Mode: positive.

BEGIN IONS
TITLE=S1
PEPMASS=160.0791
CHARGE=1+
160.079 100 precursor
96.081 83 C6H10N+ (CH4OS lost)
67.054 27 C5H7+ (C2H7NOS lost)
69.070 25 C5H9+ (C2H5NOS lost)
115.058 21 C6H11S+ (CH3NO lost)
65.006 15 CH5OS+ (C6H9N lost)
61.011 14 C2H5S+ (C5H9NO lost)
95.049 11 C6H7O+ (CH7NS lost)
79.054 9 C6H7+ (CH7NOS lost)
70.065 6 C4H8N+ (C3H6OS lost)
END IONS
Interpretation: Ion formula C7H14NOS+; adduct and structure open. Estimated probability 0.98. Retention time: 190 s.

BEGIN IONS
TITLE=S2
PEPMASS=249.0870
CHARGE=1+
159.092 100 C10H11N2+ (C2H2O4 lost)
205.097 99 C11H13N2O2+ (CO2 lost)
118.065 65 C8H8N+
130.065 57 C9H8N+
88.039 32 C3H6NO2+
188.070 19 C11H10NO2+ (CH3NO2 lost)
170.060 12 C11H8NO+ (CH5NO3 lost)
161.096 4
231.076 4 C12H11N2O3+ (H2O lost)
144.081 4 C10H10N+
END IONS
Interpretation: C12H13N2O4+; most likely C12H12N2O4 as [M+H]+. No structure assigned. Class: Carboxylic acids and derivatives. Estimated probability 0.92. Retention time: 205 s.

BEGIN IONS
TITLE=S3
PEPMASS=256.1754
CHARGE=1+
89.060 100 C4H9O2+
133.086 70 C6H13O3+
239.149 31 C10H23O6+ (NH3 lost)
177.113 10 C8H17O4+ (C2H9NO2 lost)
151.097 5 C6H15O4+
195.123 5 C8H19O5+ (C2H7NO lost)
END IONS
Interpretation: Best structure, with high confidence: pentaethylene glycol, OCCOCCOCCOCCOCCO (C10H22O6, [M+NH4]+). Class: Organooxygen compounds. Estimated probability 0.91. Retention time: 185 s.
Ranked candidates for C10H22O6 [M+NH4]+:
  pentaethylene glycol, OCCOCCOCCOCCOCCO 91%
  not listed 9%

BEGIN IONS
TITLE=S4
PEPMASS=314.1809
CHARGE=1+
59.049 100 C3H7O+
117.091 32 C6H13O2+
135.102 32 C6H15O3+
85.028 5 C4H5O2+
END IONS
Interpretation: C12H28NO8+; most likely C12H24O8 as [M+NH4]+. No structure assigned. Class: Organooxygen compounds. Estimated probability 0.99. Retention time: 162 s.

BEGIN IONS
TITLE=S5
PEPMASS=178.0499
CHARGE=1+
134.060 100 C8H8NO+ (CO2 lost)
178.050 47 precursor
114.037 5
160.039 4 C9H6NO2+ (H2O lost)
END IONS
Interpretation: C9H8NO3+; most likely C9H7NO3 as [M+H]+. No structure assigned. Class: Indoles and derivatives. Estimated probability 0.92. Retention time: 177 s.

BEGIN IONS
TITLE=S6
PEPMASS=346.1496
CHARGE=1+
85.028 100 C4H5O2+
86.096 55
107.049 55 C7H7O+
145.050 46 C6H9O4+
127.039 31 C6H7O3+
149.060 31 C9H9O2+
199.181 28
97.028 20 C5H5O2+
167.071 18 C9H11O3+
191.034 13
END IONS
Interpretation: Ion formula C15H24NO8+; adduct and structure open. Class: Organooxygen compounds. Estimated probability 1.00. Retention time: 214 s.

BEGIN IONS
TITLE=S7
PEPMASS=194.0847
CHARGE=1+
162.058 100 C6H12NO2S+ (CH4O lost)
98.060 69 C5H8NO+ (C2H8O2S lost)
135.044 19
88.039 8 C3H6NO2+
119.053 7 C5H11OS+ (C2H5NO2 lost)
130.086 6 C6H12NO2+ (CH4OS lost)
58.065 5 C3H8N+
END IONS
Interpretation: C7H16NO3S+; most likely C7H15NO3S as [M+H]+. No structure assigned. Estimated probability 0.97. Retention time: 177 s.
Ranked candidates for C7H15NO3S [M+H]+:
  COC(=O)NCCCC[S+](C)[O-] (in silico) 15%
  not listed 85%

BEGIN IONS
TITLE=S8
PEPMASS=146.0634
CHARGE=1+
86.097 100 C5H12N+ (COS lost)
87.026 69 C4H7S+ (C2H5NO lost)
101.042 62 C5H9S+ (CH3NO lost)
61.011 61 C2H5S+ (C4H7NO lost)
82.065 54 C5H8N+ (CH4OS lost)
146.063 50 precursor
98.060 47 C5H8NO+ (CH4S lost)
55.055 40 C4H7+ (C2H5NOS lost)
129.037 23 C6H9OS+ (NH3 lost)
81.034 21 C5H5O+ (CH7NS lost)
END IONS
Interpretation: Ion formula C6H12NOS+; adduct and structure open. Estimated probability 0.98. Retention time: 179 s.

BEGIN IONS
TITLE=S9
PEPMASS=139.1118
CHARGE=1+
83.049 100 C5H7O+ (C4H8 lost)
121.101 57 C9H13+ (H2O lost)
69.070 47 C5H9+ (C4H6O lost)
139.112 47 precursor
93.070 40 C7H9+ (C2H6O lost)
121.028 23
81.070 20 C6H9+ (C3H6O lost)
95.086 16 C7H11+ (C2H4O lost)
79.054 11 C6H7+ (C3H8O lost)
97.065 11 C6H9O+ (C3H6 lost)
END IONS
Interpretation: Ion formula C9H15O+; adduct and structure open. Estimated probability 1.00. Retention time: 202 s.

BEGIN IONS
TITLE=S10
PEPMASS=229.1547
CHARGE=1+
100.112 100 C6H14N+
212.128 70 C11H18NO3+ (NH3 lost)
229.155 45 precursor
130.050 24 C5H8NO3+ (C6H13N lost)
183.149 20 C10H19N2O+ (CH2O2 lost)
84.044 11 C4H6NO+
83.086 4 C6H11+
END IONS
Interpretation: C11H21N2O3+; most likely C11H20N2O3 as [M+H]+. No structure assigned. Class: Carboxylic acids and derivatives. Estimated probability 0.99. Retention time: 220 s.
Ranked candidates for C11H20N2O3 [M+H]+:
  2-amino-5-(cyclohexylamino)-5-oxopentanoic acid, NC(CCC(=O)NC1CCCCC1)C(=O)O 49%
  not listed 51%

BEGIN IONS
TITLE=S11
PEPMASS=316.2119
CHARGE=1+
102.091 100 C5H12NO+
316.212 38 precursor
123.117 23 C9H15+
62.060 6 C2H8NO+
END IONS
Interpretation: C16H30NO5+; most likely C16H29NO5 as [M+H]+. No structure assigned. Class: Fatty Acyls. Estimated probability 0.91. Retention time: 223 s.
Ranked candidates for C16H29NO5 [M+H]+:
  COC(=O)CCC(=O)OCCN1C(C)(C)CC(O)CC1(C)C 11%
  CC1(C)CC(OC(=O)CCCC(=O)O)CC(C)(C)N1CCO (in silico) 3%
  COC(=O)CCC(=O)OC1CC(C)(C)N(CCO)C(C)(C)C1 (in silico) 3%
  not listed 83%

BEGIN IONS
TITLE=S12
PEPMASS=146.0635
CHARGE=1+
87.026 100 C4H7S+ (C2H5NO lost)
82.065 84 C5H8N+ (CH4OS lost)
101.042 81 C5H9S+ (CH3NO lost)
61.011 80 C2H5S+ (C4H7NO lost)
146.063 73 precursor
98.060 67 C5H8NO+ (CH4S lost)
55.055 51 C4H7+ (C2H5NOS lost)
65.006 34 CH5OS+ (C5H7N lost)
129.037 32 C6H9OS+ (NH3 lost)
81.034 29 C5H5O+ (CH7NS lost)
END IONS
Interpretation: Ion formula C6H12NOS+; adduct and structure open. Class: Sulfoxides. Estimated probability 1.00. Retention time: 163 s.

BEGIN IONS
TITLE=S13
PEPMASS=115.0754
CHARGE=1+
69.070 100 C5H9+ (CH2O2 lost)
97.065 59 C6H9O+ (H2O lost)
115.075 23 precursor
73.065 17 C4H9O+ (C2H2O lost)
79.054 8 C6H7+ (2 H2O lost)
55.055 6 C4H7+ (C2H4O2 lost)
71.029 6
57.034 4 C3H5O+ (C3H6O lost)
END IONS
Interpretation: C6H11O2+; most likely C6H10O2 as [M+H]+. No structure assigned. Class: Lactones. Estimated probability 0.97. Retention time: 205 s.

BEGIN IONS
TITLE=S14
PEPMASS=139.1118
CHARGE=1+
83.049 100 C5H7O+ (C4H8 lost)
121.101 62 C9H13+ (H2O lost)
69.070 50 C5H9+ (C4H6O lost)
139.112 44 precursor
93.070 44 C7H9+ (C2H6O lost)
121.029 22
81.070 18 C6H9+ (C3H6O lost)
95.086 16 C7H11+ (C2H4O lost)
79.054 15 C6H7+ (C3H8O lost)
95.049 10 C6H7O+ (C3H8 lost)
END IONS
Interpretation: Ion formula C9H15O+; adduct and structure open. Estimated probability 1.00. Retention time: 177 s.

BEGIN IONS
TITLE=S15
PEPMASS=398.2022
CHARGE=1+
201.112 100 C10H17O4+
127.075 42 C7H11O2+
103.039 35 C4H7O3+
145.086 32 C7H13O3+
81.070 32 C6H9+
99.080 5 C6H11O+
END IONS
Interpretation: C16H32NO10+; most likely C16H28O10 as [M+NH4]+. No structure assigned. Estimated probability 0.83. Retention time: 202 s.

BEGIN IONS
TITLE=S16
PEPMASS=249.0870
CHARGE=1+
249.087 100 precursor
162.055 75 C9H8NO2+ (C3H5NO2 lost)
175.087 45 C10H11N2O+ (C2H2O3 lost)
134.060 29 C8H8NO+
221.092 27 C11H13N2O3+ (CO lost)
146.060 20 C9H8NO+
203.082 18 C11H11N2O2+ (CH2O2 lost)
185.071 12 C11H9N2O+ (CH2O2 + H2O lost)
85.029 12 C4H5O2+
88.039 12 C3H6NO2+
END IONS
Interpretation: C12H13N2O4+; most likely C12H12N2O4 as [M+H]+. No structure assigned. Estimated probability 0.70. Retention time: 223 s.
Ranked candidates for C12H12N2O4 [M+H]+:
  2-formamido-3-(5-hydroxy-1H-indol-3-yl)propanoic acid, O=CNC(Cc1c[nH]c2ccc(O)cc12)C(=O)O 43%
  not listed 57%

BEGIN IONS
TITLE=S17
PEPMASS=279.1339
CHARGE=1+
191.034 100 C10H7O4+ (C4H12N2 lost)
89.107 31 C4H13N2+
72.081 22 C4H10N+
262.107 18 C14H16NO4+ (NH3 lost)
279.134 17 precursor
215.085 7
244.097 7 C14H14NO3+ (H2O + NH3 lost)
261.124 4 C14H17N2O3+ (H2O lost)
END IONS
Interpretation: Ion formula C14H19N2O4+; adduct and structure open. Class: Cinnamic acids and derivatives. Estimated probability 0.99. Retention time: 206 s.

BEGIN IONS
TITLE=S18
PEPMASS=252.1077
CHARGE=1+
131.070 100 C6H11O3+
113.060 53 C6H9O2+
71.049 14 C4H7O+
89.023 10 C3H5O3+
85.065 8 C5H9O+
END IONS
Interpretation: Ion formula C9H18NO7+; adduct and structure open. Estimated probability 1.00. Retention time: 213 s.

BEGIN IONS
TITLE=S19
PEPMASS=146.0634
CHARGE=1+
87.026 100 C4H7S+ (C2H5NO lost)
101.042 92 C5H9S+ (CH3NO lost)
82.065 90 C5H8N+ (CH4OS lost)
61.011 86 C2H5S+ (C4H7NO lost)
98.060 76 C5H8NO+ (CH4S lost)
146.063 72 precursor
55.055 58 C4H7+ (C2H5NOS lost)
86.096 52 C5H12N+ (COS lost)
129.037 35 C6H9OS+ (NH3 lost)
65.006 31 CH5OS+ (C5H7N lost)
END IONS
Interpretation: Ion formula C6H12NOS+; adduct and structure open. Estimated probability 0.98. Retention time: 168 s.

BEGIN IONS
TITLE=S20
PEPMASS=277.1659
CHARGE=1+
147.044 100 C9H7O2+
277.166 96 precursor
114.103 53 C5H12N3+
130.065 52
260.139 35 C14H18N3O2+ (NH3 lost)
218.117 13 C11H14N4O+•
131.130 12 C5H15N4+
217.133 10 C13H17N2O+ (CH4N2O lost)
115.086 10 C5H11N2O+
END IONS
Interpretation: Formula C14H20N4O2, ion [M+H]+. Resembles Coumaroyl agmatine (NC(N)=NCCCCNC(=O)C=Cc1ccc(O)cc1) but not peak for peak; possibly an isomer. (Cinnamic acids and derivatives). Retention time: 205 s.

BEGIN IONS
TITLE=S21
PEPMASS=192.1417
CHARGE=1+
192.142 100 precursor
128.143 57 C8H18N+ (CH4OS lost)
69.070 16 C5H9+
175.115 10 C9H19OS+ (NH3 lost)
174.131 7 C9H20NS+ (H2O lost)
111.117 6 C8H15+ (CH7NOS lost)
126.128 3 C8H16N+ (CH6OS lost)
END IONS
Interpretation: C9H22NOS+; most likely C9H21NOS as [M+H]+. No structure assigned. Estimated probability 0.99. Retention time: 167 s.
Ranked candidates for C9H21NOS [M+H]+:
  8-aminooctyl-methyl-oxidosulfanium, C[S+]([O-])CCCCCCCCN 48%
  not listed 52%

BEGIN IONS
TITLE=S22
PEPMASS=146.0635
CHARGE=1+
86.096 100 C5H12N+ (COS lost)
87.026 27 C4H7S+ (C2H5NO lost)
101.042 26 C5H9S+ (CH3NO lost)
82.065 26 C5H8N+ (CH4OS lost)
61.011 23 C2H5S+ (C4H7NO lost)
146.062 22 precursor
98.060 19 C5H8NO+ (CH4S lost)
55.055 16 C4H7+ (C2H5NOS lost)
129.037 10 C6H9OS+ (NH3 lost)
65.006 10 CH5OS+ (C5H7N lost)
END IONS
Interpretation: Ion formula C6H12NOS+; adduct and structure open. Estimated probability 0.98. Retention time: 173 s.

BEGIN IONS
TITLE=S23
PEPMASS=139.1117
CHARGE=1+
83.049 100 C5H7O+ (C4H8 lost)
121.101 54 C9H13+ (H2O lost)
69.070 45 C5H9+ (C4H6O lost)
93.070 39 C7H9+ (C2H6O lost)
139.112 38 precursor
81.070 20 C6H9+ (C3H6O lost)
121.029 19
95.086 14 C7H11+ (C2H4O lost)
79.054 11 C6H7+ (C3H8O lost)
97.065 10 C6H9O+ (C3H6 lost)
END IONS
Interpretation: Ion formula C9H15O+; adduct and structure open. Estimated probability 1.00. Retention time: 183 s.
Ranked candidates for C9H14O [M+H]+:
  2,4-Nonadienal, CCCCC=CC=CC=O 9%
  Isophorone, CC1=CC(=O)CC(C)(C)C1 9%
  CC(C)C1C=CC(=O)CC1 4%
  not listed 78%

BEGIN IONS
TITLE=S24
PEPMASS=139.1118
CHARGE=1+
83.049 100 C5H7O+ (C4H8 lost)
121.101 59 C9H13+ (H2O lost)
69.070 50 C5H9+ (C4H6O lost)
139.112 44 precursor
93.070 41 C7H9+ (C2H6O lost)
121.029 20
81.070 19 C6H9+ (C3H6O lost)
95.086 13 C7H11+ (C2H4O lost)
97.065 12 C6H9O+ (C3H6 lost)
79.054 11 C6H7+ (C3H8O lost)
END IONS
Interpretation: Ion formula C9H15O+; adduct and structure open. Estimated probability 1.00. Retention time: 167 s.

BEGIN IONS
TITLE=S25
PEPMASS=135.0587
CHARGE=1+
135.059 100 precursor
90.001 90 C2H4NOS+ (C2H7N lost)
73.065 34 C4H9O+ (H2N2S lost)
76.022 26 C2H6NS+ (C2H5NO lost)
94.032 14 C2H8NOS+ (C2H3N lost)
85.076 10 C4H9N2+ (H2OS lost)
107.086 8
59.049 6 C3H7O+ (CH4N2S lost)
89.060 6
END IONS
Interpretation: C4H11N2OS+; most likely C4H10N2OS as [M+H]+. No structure assigned. Estimated probability 0.99. Retention time: 173 s.

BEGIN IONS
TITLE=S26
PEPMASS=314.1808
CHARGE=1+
59.049 100 C3H7O+
135.102 46 C6H15O3+
117.091 19 C6H13O2+
152.057 8
136.062 5
END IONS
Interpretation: C12H28NO8+; most likely C12H24O8 as [M+NH4]+. No structure assigned. Class: Organooxygen compounds. Estimated probability 0.99. Retention time: 165 s.

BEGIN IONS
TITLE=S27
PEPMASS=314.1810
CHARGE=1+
135.102 100 C6H15O3+
73.065 35 C4H9O+
89.060 22 C4H9O2+
117.091 9 C6H13O2+
59.050 6 C3H7O+
85.029 5 C4H5O2+
END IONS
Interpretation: C12H28NO8+; most likely C12H24O8 as [M+NH4]+. No structure assigned. Class: Organooxygen compounds. Estimated probability 1.00. Retention time: 175 s.
Ranked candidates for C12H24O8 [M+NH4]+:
  CCOCCOCCOC1OC(CO)C(O)C(O)C1O (in silico) 18%
  not listed 82%

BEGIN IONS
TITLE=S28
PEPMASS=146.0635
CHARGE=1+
87.026 100 C4H7S+ (C2H5NO lost)
82.065 93 C5H8N+ (CH4OS lost)
101.042 88 C5H9S+ (CH3NO lost)
61.011 84 C2H5S+ (C4H7NO lost)
98.060 66 C5H8NO+ (CH4S lost)
55.055 62 C4H7+ (C2H5NOS lost)
146.063 60 precursor
129.037 36 C6H9OS+ (NH3 lost)
86.096 33 C5H12N+ (COS lost)
65.006 32 CH5OS+ (C5H7N lost)
END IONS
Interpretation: Ion formula C6H12NOS+; adduct and structure open. Estimated probability 0.98. Retention time: 184 s.

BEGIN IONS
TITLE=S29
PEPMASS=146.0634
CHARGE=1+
87.026 100 C4H7S+ (C2H5NO lost)
101.042 97 C5H9S+ (CH3NO lost)
61.011 92 C2H5S+ (C4H7NO lost)
82.065 89 C5H8N+ (CH4OS lost)
146.063 76 precursor
86.096 68 C5H12N+ (COS lost)
98.060 68 C5H8NO+ (CH4S lost)
55.055 68 C4H7+ (C2H5NOS lost)
129.037 39 C6H9OS+ (NH3 lost)
65.006 33 CH5OS+ (C5H7N lost)
END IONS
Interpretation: Ion formula C6H12NOS+; adduct and structure open. Estimated probability 0.98. Retention time: 181 s.

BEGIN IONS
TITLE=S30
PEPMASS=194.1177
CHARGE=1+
194.118 100 precursor
135.044 23 C8H7O2+ (C3H9N lost)
162.058 10
98.060 7 C5H8NO+ (C6H8O lost)
58.065 7 C3H8N+
149.060 2 C9H9O2+ (C2H7N lost)
86.096 2 C5H12N+
170.973 2
END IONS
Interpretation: Ion formula C11H16NO2+; adduct and structure open. Estimated probability 0.99. Retention time: 180 s.
Ranked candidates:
  (4-carboxyphenyl)methyl-trimethylazanium, C[N+](C)(C)Cc1ccc(C(=O)O)cc1 as [M]+ 41%
  Butyl 4-aminobenzoate, CCCCOC(=O)c1ccc(N)cc1 as [M+H]+ 9%
  C[N+](C)(C)CC(=O)c1ccc(O)cc1 as [M]+ (in silico) 3%
  not listed 47%

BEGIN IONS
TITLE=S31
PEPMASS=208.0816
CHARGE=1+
69.034 100 C4H5O+
87.044 44 C4H7O2+
84.960 44
143.997 29
86.097 28
191.055 23 C7H11O6+ (NH3 lost)
173.045 12 C7H9O5+ (H2O + NH3 lost)
105.018 11 C3H5O4+
102.970 10
125.986 10
END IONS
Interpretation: Ion formula C7H14NO6+; adduct and structure open. Class: Carboxylic acids and derivatives. Estimated probability 1.00. Retention time: 198 s.

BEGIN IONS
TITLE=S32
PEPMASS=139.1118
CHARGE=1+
83.049 100 C5H7O+ (C4H8 lost)
121.101 67 C9H13+ (H2O lost)
69.070 52 C5H9+ (C4H6O lost)
139.112 50 precursor
121.029 40
93.070 37 C7H9+ (C2H6O lost)
81.070 20 C6H9+ (C3H6O lost)
79.054 16 C6H7+ (C3H8O lost)
95.086 15 C7H11+ (C2H4O lost)
56.965 12
END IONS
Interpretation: Ion formula C9H15O+; adduct and structure open. Estimated probability 1.00. Retention time: 217 s.

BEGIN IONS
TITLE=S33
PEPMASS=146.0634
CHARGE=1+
87.026 100 C4H7S+ (C2H5NO lost)
101.042 88 C5H9S+ (CH3NO lost)
82.065 79 C5H8N+ (CH4OS lost)
61.011 76 C2H5S+ (C4H7NO lost)
146.063 69 precursor
98.060 69 C5H8NO+ (CH4S lost)
55.055 53 C4H7+ (C2H5NOS lost)
129.037 32 C6H9OS+ (NH3 lost)
65.006 31 CH5OS+ (C5H7N lost)
81.034 30 C5H5O+ (CH7NS lost)
END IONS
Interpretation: Ion formula C6H12NOS+; adduct and structure open. Class: Sulfoxides. Estimated probability 1.00. Retention time: 165 s.

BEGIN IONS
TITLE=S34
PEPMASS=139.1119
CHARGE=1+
83.049 100 C5H7O+ (C4H8 lost)
121.101 61 C9H13+ (H2O lost)
69.070 54 C5H9+ (C4H6O lost)
139.112 50 precursor
93.070 43 C7H9+ (C2H6O lost)
121.028 26
81.070 21 C6H9+ (C3H6O lost)
95.086 14 C7H11+ (C2H4O lost)
79.054 12 C6H7+ (C3H8O lost)
97.065 12 C6H9O+ (C3H6 lost)
END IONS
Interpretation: Ion formula C9H15O+; adduct and structure open. Estimated probability 1.00. Retention time: 181 s.

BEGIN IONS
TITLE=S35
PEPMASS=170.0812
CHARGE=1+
170.081 100 precursor
124.076 19 C7H10NO+ (CH2O2 lost)
142.086 16 C7H12NO2+ (CO lost)
70.065 11 C4H8N+
96.081 4 C6H10N+ (C2H2O3 lost)
114.091 4 C6H12NO+ (C2O2 lost)
152.071 1 C8H10NO2+ (H2O lost)
END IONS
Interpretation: Ion formula C8H12NO3+; adduct and structure open. Estimated probability 1.00. Retention time: 163 s.
Ranked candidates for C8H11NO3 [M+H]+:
  CC1OC(=O)C2CCCN2C1=O 13%
  not listed 87%

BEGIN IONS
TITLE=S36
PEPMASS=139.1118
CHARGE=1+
83.049 100 C5H7O+ (C4H8 lost)
121.101 60 C9H13+ (H2O lost)
69.070 56 C5H9+ (C4H6O lost)
139.112 46 precursor
93.070 44 C7H9+ (C2H6O lost)
121.029 25
81.070 21 C6H9+ (C3H6O lost)
95.086 17 C7H11+ (C2H4O lost)
79.054 11 C6H7+ (C3H8O lost)
97.065 10 C6H9O+ (C3H6 lost)
END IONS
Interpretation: Ion formula C9H15O+; adduct and structure open. Estimated probability 1.00. Retention time: 170 s.

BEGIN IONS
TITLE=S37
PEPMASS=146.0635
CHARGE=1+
87.026 100 C4H7S+ (C2H5NO lost)
82.065 92 C5H8N+ (CH4OS lost)
101.042 91 C5H9S+ (CH3NO lost)
61.011 88 C2H5S+ (C4H7NO lost)
146.062 87 precursor
98.060 64 C5H8NO+ (CH4S lost)
55.055 59 C4H7+ (C2H5NOS lost)
129.037 32 C6H9OS+ (NH3 lost)
65.006 31 CH5OS+ (C5H7N lost)
81.034 31 C5H5O+ (CH7NS lost)
END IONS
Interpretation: Ion formula C6H12NOS+; adduct and structure open. Class: Sulfoxides. Estimated probability 1.00. Retention time: 214 s.

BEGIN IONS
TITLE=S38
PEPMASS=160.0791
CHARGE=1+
160.079 100 precursor
96.081 84 C6H10N+ (CH4OS lost)
67.054 27 C5H7+ (C2H7NOS lost)
115.058 23 C6H11S+ (CH3NO lost)
69.070 23 C5H9+ (C2H5NOS lost)
65.006 16 CH5OS+ (C6H9N lost)
95.049 13 C6H7O+ (CH7NS lost)
61.011 12 C2H5S+ (C5H9NO lost)
79.054 9 C6H7+ (CH7NOS lost)
70.065 7 C4H8N+ (C3H6OS lost)
END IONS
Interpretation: Ion formula C7H14NOS+; adduct and structure open. Estimated probability 0.98. Retention time: 187 s.

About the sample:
Organism: Arabidopsis thaliana
Acquired on: Q Exactive
Sample metadata: genotype: wild type (Columbia)
Title: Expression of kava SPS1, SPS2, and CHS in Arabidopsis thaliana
